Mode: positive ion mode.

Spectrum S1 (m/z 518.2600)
- abundant (over 50%): 95.049 [C6H7O+] / 117.070 [C9H9+] / 143.086 [C11H11+] / 201.127 [C14H17O+]
- less abundant (15 to 50%): 71.049 [C4H7O+] / 81.070 [C6H9+] / 99.044 [C5H7O2+] / 121.065 [C8H9O+] / 131.086 [C10H11+] / 157.101 [C12H13+] / 159.117 [C12H15+] / 183.117 [C14H15+] / 202.131 / 261.148 [C16H21O3+]
- low abundance (up to 15%): 83.049 [C5H7O+] / 91.054 [C7H7+] / 93.070 [C7H9+] / 105.070 [C8H9+] / 119.086 [C9H11+] / 129.070 [C10H9+] / 147.080 [C10H11O+] / 155.086 [C12H11+]
What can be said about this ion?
C24H40NO11+; most likely C24H36O11 as [M+NH4]+. No structure assigned. Estimated probability 0.96. Retention 3.2 min.

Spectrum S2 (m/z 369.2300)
- abundant (over 50%): 209.117 [C12H17O3+] / 369.227 [precursor]
- less abundant (15 to 50%): 81.070 [C6H9+] / 93.070 [C7H9+] / 95.086 [C7H11+] / 97.065 [C6H9O+] / 97.101 [C7H13+] / 99.044 [C5H7O2+] / 101.060 [C5H9O2+] / 107.086 [C8H11+] / 109.101 [C8H13+] / 119.086 [C9H11+] / 121.101 [C9H13+] / 125.096 [C8H13O+] / 139.112 [C9H15O+] / 147.117 [C11H15+] / 149.060 [C9H9O2+] / 189.113 [C9H17O4+] / 335.186 [C19H27O5+ loss of CH6O] / 353.196 [C19H29O6+ loss of CH4]
- low abundance (up to 15%): 87.044 [C4H7O2+] / 123.080 [C8H11O+]
Annotation?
The ion is C20H33O6+. This ion alone may not settle the call. Estimated probability 0.93. Retention 3.0 min.

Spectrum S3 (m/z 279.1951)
- abundant (over 50%): 109.065 [C7H9O+]
- less abundant (15 to 50%): 71.049 [C4H7O+] / 81.070 [C6H9+] / 93.070 [C7H9+] / 95.086 [C7H11+] / 99.044 [C5H7O2+] / 105.070 [C8H9+] / 107.086 [C8H11+] / 111.081 [C7H11O+] / 119.086 [C9H11+] / 123.081 [C8H11O+] / 125.096 [C8H13O+] / 127.112 [C8H15O+] / 133.102 / 135.081 [C9H11O+] / 135.117 [C10H15+] / 149.024 / 155.107 [C9H15O2+] / 175.112 [C12H15O+] / 193.159 [C13H21O+ loss of C4H6O2] / 261.183
- low abundance (up to 15%): 99.080 [C6H11O+]
What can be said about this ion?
The ion is C17H27O3+. Estimated probability 0.99. Retention 2.7 min.

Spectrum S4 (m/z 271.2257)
- abundant (over 50%): 59.050 [C3H7O+] / 69.070 [C5H9+]
- less abundant (15 to 50%): 55.055 [C4H7+] / 57.070 [C4H9+] / 67.055 [C5H7+] / 81.070 [C6H9+] / 83.086 [C6H11+] / 93.070 [C7H9+] / 95.086 [C7H11+] / 97.101 [C7H13+] / 107.086 [C8H11+] / 109.101 [C8H13+] / 111.117 [C8H15+] / 119.086 [C9H11+] / 121.101 [C9H13+] / 133.101 / 135.117 [C10H15+] / 147.117 [C11H15+] / 161.133 / 217.195 [C16H25+ loss of 3 H2O] / 235.206 [C16H27O+ loss of 2 H2O]
- low abundance (up to 15%): 123.117 [C9H15+]
Best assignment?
Level 3: related to FA 18:2;O, with -C2H2 (-26.0157 Da). That gives C16H30O3 ([M+H]+). The scaffold is a hypothesis. Retention 3.2 min.

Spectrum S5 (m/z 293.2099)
- abundant (over 50%): 275.200 [C18H27O2+ loss of H2O] / 293.211 [precursor]
- less abundant (15 to 50%): 67.055 [C5H7+] / 81.070 [C6H9+] / 93.070 [C7H9+] / 95.086 [C7H11+] / 105.070 [C8H9+] / 107.086 [C8H11+] / 109.101 [C8H13+] / 119.086 [C9H11+] / 125.096 [C8H13O+] / 133.101 / 147.117 [C11H15+] / 149.096 [C10H13O+] / 151.112 [C10H15O+] / 276.204
- low abundance (up to 15%): 95.049 [C6H7O+] / 99.080 [C6H11O+] / 123.081 [C8H11O+] / 159.117 [C12H15+] / 163.112 [C11H15O+] / 257.190 [C18H25O+ loss of 2 H2O]
What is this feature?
The ion is C18H29O3+. Likely class: Fatty Acyls. Estimated probability 1.00. Retention 3.2 min.

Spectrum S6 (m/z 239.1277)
- abundant (over 50%): 105.034 [C7H5O+] / 163.075 [C10H11O2+ loss of C3H8O2]
- low abundance (up to 15%): 59.050 / 89.060 [C4H9O2+] / 106.037 / 133.086 / 164.079
Identity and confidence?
C13H19O4+; most likely C13H18O4 as [M+H]+. No structure assigned. Likely class: Benzene and substituted derivatives. Estimated probability 0.99. Retention 2.9 min.
Structure candidates for C13H18O4 [M+H]+, most likely first: 1-(2-hydroxypropoxy)propan-2-yl benzoate, CC(O)COCC(C)OC(=O)c1ccccc1 (0.30); 3-(3-hydroxypropoxy)propyl benzoate, O=C(OCCCOCCCO)c1ccccc1 (0.12); 2-(2-hydroxypropoxy)propyl benzoate, CC(O)COC(C)COC(=O)c1ccccc1 (0.06); 1-(1-hydroxypropan-2-yloxy)propan-2-yl benzoate, CC(CO)OCC(C)OC(=O)c1ccccc1 (0.06); 2-(1-hydroxypropan-2-yloxy)propyl benzoate, CC(CO)OC(C)COC(=O)c1ccccc1 (0.03); not listed (0.43)

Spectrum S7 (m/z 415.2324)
- abundant (over 50%): 97.101 [C7H13+] / 125.096 [C8H13O+] / 189.112 [C9H17O4+]
- less abundant (15 to 50%): 55.055 [C4H7+] / 83.086 [C6H11+] / 89.060 [C4H9O2+] / 107.086 [C8H11+] / 133.086 / 171.102 [C9H15O3+] / 227.128 [C12H19O4+] / 415.233 [precursor]
- low abundance (up to 15%): 67.055 [C5H7+] / 69.034 [C4H5O+] / 79.054 [C6H7+] / 81.070 [C6H9+] / 93.070 [C7H9+] / 98.105 / 126.099 / 135.080 [C9H11O+] / 143.107 [C8H15O2+] / 153.091 [C9H13O2+] / 397.223 [C21H33O7+ loss of H2O]
Annotation?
The ion is C21H35O8+. Estimated probability 0.94. Retention 3.1 min.

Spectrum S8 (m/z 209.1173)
- abundant (over 50%): 93.070 [C7H9+] / 95.086 [C7H11+] / 107.086 [C8H11+] / 135.117 [C10H15+ loss of C2H2O3] / 145.101 [C11H13+ loss of CH2O2 + H2O] / 163.112 [C11H15O+ loss of CH2O2]
- less abundant (15 to 50%): 55.055 [C4H7+] / 67.055 [C5H7+] / 79.054 [C6H7+] / 81.070 [C6H9+] / 83.086 / 84.960 / 107.049 [C7H7O+] / 117.070 [C9H9+ loss of C3H8O3] / 119.086 [C9H11+ loss of C3H6O3] / 121.065 [C8H9O+ loss of C4H8O2] / 121.101 [C9H13+ loss of C3H4O3]
- low abundance (up to 15%): 69.070 [C5H9+] / 95.049 [C6H7O+] / 99.044 / 105.070 [C8H9+] / 136.120
Identity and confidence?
Level 3: related to the [M+H]+ ion of Dihydroactinidiolide, CC1(C)CCCC2(C)OC(=O)C=C12, with +CO (+27.9949 Da). Formula C12H16O3, [M+H]+. Treat the relationship as a lead only. Retention 2.7 min.

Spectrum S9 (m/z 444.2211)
- abundant (over 50%): 149.060 [C9H9O2+] / 163.076 [C10H11O2+]
- less abundant (15 to 50%): 59.050 [C3H7O+] / 105.034 [C7H5O+] / 159.065 [C7H11O4+]
- low abundance (up to 15%): 89.060 [C4H9O2+] / 95.085 / 99.044 [C5H7O2+] / 101.023 [C4H5O3+] / 107.086 / 113.060 [C6H9O2+] / 117.091 [C6H13O2+] / 125.096 [C8H13O+] / 145.050 [C6H9O4+] / 150.063 / 163.112 [C11H15O+] / 164.079 / 193.086 [C11H13O3+] / 217.143 / 227.128 [C12H19O4+] / 247.118 [C11H19O6+] / 351.145 [C18H23O7+ loss of C3H11NO2]
Best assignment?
C21H34NO9+; most likely C21H30O9 as [M+NH4]+. No structure assigned. Estimated probability 0.96. Retention 3.3 min.

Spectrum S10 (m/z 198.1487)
- abundant (over 50%): 85.029 [C4H5O2+] / 86.060 [C4H8NO+] / 198.149 [precursor]
- less abundant (15 to 50%): 67.055 [C5H7+] / 71.050 [C4H7O+] / 74.097 [C4H12N+] / 81.070 [C6H9+] / 93.070 [C7H9+] / 95.086 [C7H11+] / 105.070 [C8H9+ loss of C3H11NO2] / 107.086 [C8H11+ loss of C3H9NO2] / 109.101 [C8H13+ loss of C3H7NO2] / 133.101
- low abundance (up to 15%): 55.018 [C3H3O+] / 55.055 [C4H7+] / 69.070 [C5H9+] / 91.054 [C7H7+] / 98.060 [C5H8NO+] / 121.101 [C9H13+ loss of C2H7NO2] / 125.003 / 135.117 [C10H15+ loss of CH5NO2] / 151.112 [C10H15O+ loss of CH5NO]
What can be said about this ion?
Tentative composition C11H20NO2+. Estimated probability 0.81. Retention 2.8 min.

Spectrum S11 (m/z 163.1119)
- abundant (over 50%): 105.034 [C7H5O+ loss of C4H10]
- less abundant (15 to 50%): 163.112 [precursor]
- low abundance (up to 15%): 67.055 / 79.054 [C6H7+ loss of C5H8O] / 91.054 [C7H7+ loss of C4H8O] / 93.070 [C7H9+ loss of C4H6O] / 95.049 [C6H7O+ loss of C5H8] / 95.086 [C7H11+ loss of C4H4O] / 100.024 / 105.070 / 106.037 / 107.049 [C7H7O+ loss of C4H8] / 107.086 [C8H11+ loss of C3H4O] / 116.966 / 117.070 [C9H9+ loss of C2H6O] / 119.086 [C9H11+ loss of C2H4O] / 121.065 [C8H9O+ loss of C3H6] / 121.101 [C9H13+ loss of C2H2O] / 135.117 [C10H15+ loss of CO] / 139.982 / 145.065 / 145.101 [C11H13+ loss of H2O]
Annotation?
The ion is C11H15O+. Estimated probability 1.00. Retention 2.7 min.

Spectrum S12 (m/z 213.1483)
- abundant (over 50%): 67.055 [C5H7+] / 81.070 [C6H9+] / 93.070 [C7H9+] / 149.133 [C11H17+ loss of CH2O2 + H2O]
- less abundant (15 to 50%): 69.070 [C5H9+] / 79.054 [C6H7+] / 83.086 [C6H11+] / 91.054 [C7H7+] / 95.086 [C7H11+] / 97.065 [C6H9O+] / 107.086 [C8H11+] / 121.101 [C9H13+ loss of C3H8O3] / 133.101 / 135.117 [C10H15+ loss of C2H6O3] / 159.117 [C12H15+ loss of 3 H2O] / 195.138 [C12H19O2+ loss of H2O]
- low abundance (up to 15%): 55.055 [C4H7+] / 71.049 [C4H7O+] / 111.080 [C7H11O+] / 117.070 [C9H9+ loss of C3H12O3] / 131.086 [C10H11+ loss of C2H10O3] / 177.127 [C12H17O+ loss of 2 H2O]
Identity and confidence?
The ion is C12H21O3+. Estimated probability 1.00. Retention 3.0 min.

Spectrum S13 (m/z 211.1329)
- abundant (over 50%): 81.034 [C5H5O+] / 149.060 [C9H9O2+ loss of C3H10O] / 193.122 [C12H17O2+ loss of H2O]
- less abundant (15 to 50%): 55.055 [C4H7+] / 67.055 [C5H7+] / 79.054 [C6H7+] / 81.070 [C6H9+] / 83.049 [C5H7O+] / 83.086 [C6H11+] / 91.054 [C7H7+] / 93.070 [C7H9+] / 95.049 [C6H7O+] / 105.034 [C7H5O+] / 105.070 [C8H9+] / 111.080 [C7H11O+] / 119.086 [C9H11+ loss of C3H8O3] / 133.101 / 147.117 [C11H15+ loss of CH2O2 + H2O] / 157.101 [C12H13+ loss of 3 H2O] / 175.112 [C12H15O+ loss of 2 H2O] / 211.133 [precursor]
- low abundance (up to 15%): 131.086 [C10H11+ loss of C2H8O3]
Best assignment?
The ion is C12H19O3+. Estimated probability 1.00. Retention 3.1 min.

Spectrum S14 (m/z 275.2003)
- abundant (over 50%): 275.200 [precursor]
- less abundant (15 to 50%): 69.070 [C5H9+] / 79.054 [C6H7+] / 81.070 [C6H9+] / 91.054 [C7H7+] / 93.070 [C7H9+] / 95.086 [C7H11+] / 97.065 [C6H9O+] / 97.101 [C7H13+] / 99.044 [C5H7O2+] / 105.070 [C8H9+] / 107.086 [C8H11+] / 115.075 [C6H11O2+] / 119.086 [C9H11+] / 125.096 [C8H13O+] / 133.101 / 145.101 [C11H13+] / 147.117 [C11H15+] / 189.112 / 239.162
- low abundance (up to 15%): 109.101 [C8H13+] / 131.086 [C10H11+]
Best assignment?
The ion is C18H27O2+. Estimated probability 0.99. Retention 2.9 min.

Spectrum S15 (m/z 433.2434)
- abundant (over 50%): 97.101 [C7H13+] / 125.096 [C8H13O+] / 189.112 [C9H17O4+] / 227.128 [C12H19O4+]
- less abundant (15 to 50%): 171.102 [C9H15O3+] / 235.133 [C14H19O3+] / 245.138 [C12H21O5+] / 415.233 [C21H35O8+ loss of H2O]
- low abundance (up to 15%): 55.055 [C4H7+] / 67.055 [C5H7+] / 83.086 [C6H11+] / 89.060 [C4H9O2+] / 107.086 [C8H11+] / 126.099 / 135.080 [C9H11O+] / 153.091 [C9H13O2+] / 175.112 [C12H15O+] / 190.115 / 228.131 / 236.137 / 397.222 [C21H33O7+ loss of 2 H2O] / 416.236
Annotation?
Tentative composition C21H37O9+. Retention 3.1 min.

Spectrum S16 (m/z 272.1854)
- abundant (over 50%): 81.070 [C6H9+] / 93.070 [C7H9+] / 95.086 [C7H11+] / 97.065 [C6H9O+] / 107.086 [C8H11+] / 119.086 [C9H11+] / 131.086 [C10H11+] / 145.101 [C11H13+] / 227.127 [C12H19O4+ loss of C2H7N]
- less abundant (15 to 50%): 55.055 [C4H7+] / 67.055 [C5H7+] / 69.070 [C5H9+] / 85.028 [C4H5O2+] / 99.081 [C6H11O+] / 109.101 [C8H13+] / 121.101 [C9H13+] / 123.080 [C8H11O+] / 125.096 [C8H13O+] / 135.117 [C10H15+] / 141.091 [C8H13O2+] / 159.117 [C12H15+] / 253.196
Which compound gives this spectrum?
The ion is C14H26NO4+. Estimated probability 0.99. Retention 2.7 min.

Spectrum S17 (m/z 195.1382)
- abundant (over 50%): 67.055 [C5H7+] / 81.070 [C6H9+] / 93.070 [C7H9+]
- less abundant (15 to 50%): 69.070 [C5H9+] / 79.054 [C6H7+] / 83.086 [C6H11+] / 89.060 / 91.054 [C7H7+] / 95.086 [C7H11+] / 107.086 [C8H11+ loss of C4H8O2] / 133.101 / 135.117 [C10H15+ loss of C2H4O2] / 149.133 [C11H17+ loss of CH2O2] / 159.117 [C12H15+ loss of 2 H2O] / 177.127 [C12H17O+ loss of H2O] / 195.138 [precursor]
- low abundance (up to 15%): 55.055 [C4H7+] / 97.065 [C6H9O+ loss of C6H10O] / 117.070 [C9H9+ loss of C3H10O2] / 121.101 [C9H13+ loss of C3H6O2] / 131.086 [C10H11+ loss of C2H8O2] / 133.086
Identity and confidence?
The ion is C12H19O2+. Estimated probability 1.00. Retention 3.0 min.

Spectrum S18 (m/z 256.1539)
- abundant (over 50%): 163.075 [C10H11O2+ loss of C3H11NO2]
- less abundant (15 to 50%): 105.034 [C7H5O+]
- low abundance (up to 15%): 59.050 [C3H7O+] / 89.060 [C4H9O2+] / 106.037 / 133.086 / 164.079 / 239.149
Annotation?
C13H22NO4+; most likely C13H18O4 as [M+NH4]+. No structure assigned. Likely class: Benzene and substituted derivatives. Estimated probability 0.96. Retention 3.0 min.
Structure candidates for C13H18O4 [M+NH4]+, most likely first: 1-(2-hydroxypropoxy)propan-2-yl benzoate, CC(O)COCC(C)OC(=O)c1ccccc1 (0.13); 1-(1-hydroxypropan-2-yloxy)propan-2-yl benzoate, CC(CO)OCC(C)OC(=O)c1ccccc1 (0.10); 2-(2-hydroxypropoxy)propyl benzoate, CC(O)COC(C)COC(=O)c1ccccc1 (0.04); 2-(1-hydroxypropan-2-yloxy)propyl benzoate, CC(CO)OC(C)COC(=O)c1ccccc1 (0.03); not listed (0.70)

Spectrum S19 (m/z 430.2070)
- abundant (over 50%): 149.060 [C9H9O2+]
- less abundant (15 to 50%): 89.060 [C4H9O2+] / 115.039 [C5H7O3+]
- low abundance (up to 15%): 87.044 / 105.034 [C7H5O+] / 113.060 [C6H9O2+] / 150.063 / 159.065 / 193.086 [C11H13O3+] / 203.091 [C9H15O5+] / 247.117 [C11H19O6+] / 307.117
Best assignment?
C20H32NO9+; most likely C20H28O9 as [M+NH4]+. No structure assigned. Likely class: Benzene and substituted derivatives. Estimated probability 0.96. Retention 3.1 min.
Structure candidates for C20H28O9 [M+NH4]+, most likely first: O=C(CCCC(=O)OCCOCCOC(=O)c1ccccc1)OCCOCCO (in silico) (0.12); not listed (0.88)

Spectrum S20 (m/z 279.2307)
- abundant (over 50%): 81.070 [C6H9+] / 95.086 [C7H11+] / 109.101 [C8H13+]
- less abundant (15 to 50%): 67.055 [C5H7+] / 93.070 [C7H9+] / 121.101 [C9H13+] / 123.117 [C9H15+] / 279.232 [precursor]
- low abundance (up to 15%): 69.070 [C5H9+] / 79.054 [C6H7+] / 83.086 [C6H11+] / 97.101 [C7H13+] / 107.086 [C8H11+] / 109.065 [C7H9O+] / 119.086 [C9H11+] / 133.101 / 135.117 [C10H15+] / 147.117 [C11H15+] / 149.023 / 153.091 [C9H13O2+] / 161.133 [C12H17+] / 261.221 [C18H29O+ loss of H2O]
What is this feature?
The ion is C18H31O2+. Estimated probability 1.00. Retention 3.3 min.

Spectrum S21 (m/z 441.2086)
- abundant (over 50%): 59.050 [C3H7O+] / 441.209 [precursor]
- less abundant (15 to 50%): 117.091 [C6H13O2+]
- low abundance (up to 15%): 57.034 [C3H5O+] / 83.086 / 95.086 / 99.044 / 111.080 / 115.075 / 125.096 [C8H13O+] / 149.060 / 175.097 / 175.133 [C9H19O3+] / 189.112 / 197.079 [C8H14NaO4+] / 211.094 [C9H16NaO4+] / 231.123 / 233.174 [C12H25O4+] / 245.138 / 253.104 [C11H18NaO5+] / 267.120 [C12H20NaO5+] / 425.312
Which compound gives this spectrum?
C20H34NaO9+; most likely C20H34O9 as [M+Na]+. No structure assigned. Estimated probability 0.98. Retention 2.9 min.

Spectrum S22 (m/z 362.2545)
- abundant (over 50%): 95.086 [C7H11+] / 123.080 [C8H11O+] / 125.096 [C8H13O+] / 193.122 [C12H17O2+] / 209.117 / 291.195 [C18H27O3+ loss of H9NO3]
- less abundant (15 to 50%): 67.055 [C5H7+] / 71.086 [C5H11+] / 81.070 [C6H9+] / 83.086 [C6H11+] / 93.070 [C7H9+] / 97.101 [C7H13+] / 99.080 [C6H11O+] / 107.086 [C8H11+] / 109.101 [C8H13+] / 121.101 [C9H13+] / 133.101 / 137.096 [C9H13O+] / 139.112 [C9H15O+] / 155.107 [C9H15O2+] / 189.112 [C9H17O4+] / 309.205 [C18H29O4+ loss of 2 H2O + NH3]
Best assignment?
C18H36NO6+; most likely C18H32O6 as [M+NH4]+. No structure assigned. Estimated probability 1.00. Retention 3.1 min.

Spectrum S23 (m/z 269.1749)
- abundant (over 50%): 67.055 [C5H7+] / 81.070 [C6H9+] / 93.070 [C7H9+] / 107.086 [C8H11+] / 149.133 [C11H17+] / 159.117 [C12H15+] / 269.174 [precursor]
- less abundant (15 to 50%): 57.034 [C3H5O+] / 69.070 [C5H9+] / 79.054 [C6H7+] / 83.086 [C6H11+] / 91.054 [C7H7+] / 95.086 [C7H11+] / 97.065 [C6H9O+] / 105.070 [C8H9+] / 121.101 [C9H13+] / 131.086 [C10H11+] / 133.101 / 135.117 [C10H15+] / 149.096 [C10H13O+] / 177.128 [C12H17O+ loss of C3H8O3] / 195.138 [C12H19O2+ loss of C3H6O2]
Annotation?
The ion is C15H25O4+. Estimated probability 1.00. Retention 2.8 min.

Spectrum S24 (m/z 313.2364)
- abundant (over 50%): 67.055 [C5H7+] / 81.070 [C6H9+] / 85.029 [C4H5O2+] / 93.070 [C7H9+] / 95.086 [C7H11+] / 107.086 [C8H11+] / 109.101 [C8H13+] / 121.101 [C9H13+] / 149.060 [C9H9O2+] / 277.216 [C18H29O2+ loss of 2 H2O]
- less abundant (15 to 50%): 69.070 [C5H9+] / 83.086 [C6H11+] / 97.101 [C7H13+] / 111.080 [C7H11O+] / 125.096 [C8H13O+] / 128.143 / 135.117 [C10H15+] / 139.112 [C9H15O+] / 147.117 [C11H15+] / 149.133 [C11H17+] / 173.117 [C9H17O3+] / 295.226 [C18H31O3+ loss of H2O]
Annotation?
The ion is C18H33O4+. Estimated probability 1.00. Retention 3.0 min.

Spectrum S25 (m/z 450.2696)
- abundant (over 50%): 125.096 [C8H13O+] / 227.128 [C12H19O4+] / 245.138 [C12H21O5+]
- less abundant (15 to 50%): 97.101 [C7H13+] / 171.102 [C9H15O3+] / 189.112 [C9H17O4+] / 415.233 [C21H35O8+ loss of H2O + NH3]
- low abundance (up to 15%): 55.055 [C4H7+] / 67.055 [C5H7+] / 69.034 / 83.086 [C6H11+] / 107.086 [C8H11+] / 126.099 / 135.080 [C9H11O+] / 143.107 / 153.091 [C9H13O2+] / 190.116 / 228.131 / 246.142 / 397.222 [C21H33O7+ loss of 2 H2O + NH3] / 398.226 / 416.236
Best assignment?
Tentative composition C21H40NO9+. Retention 3.1 min.

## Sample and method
Species: Homo sapiens
Instrument: Q Exactive
Study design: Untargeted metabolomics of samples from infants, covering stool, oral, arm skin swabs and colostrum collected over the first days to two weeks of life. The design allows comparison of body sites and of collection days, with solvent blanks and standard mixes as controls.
Material: feces
Method: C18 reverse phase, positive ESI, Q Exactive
Extract: ethanol-water (9:1)
Time: day 6
Accession: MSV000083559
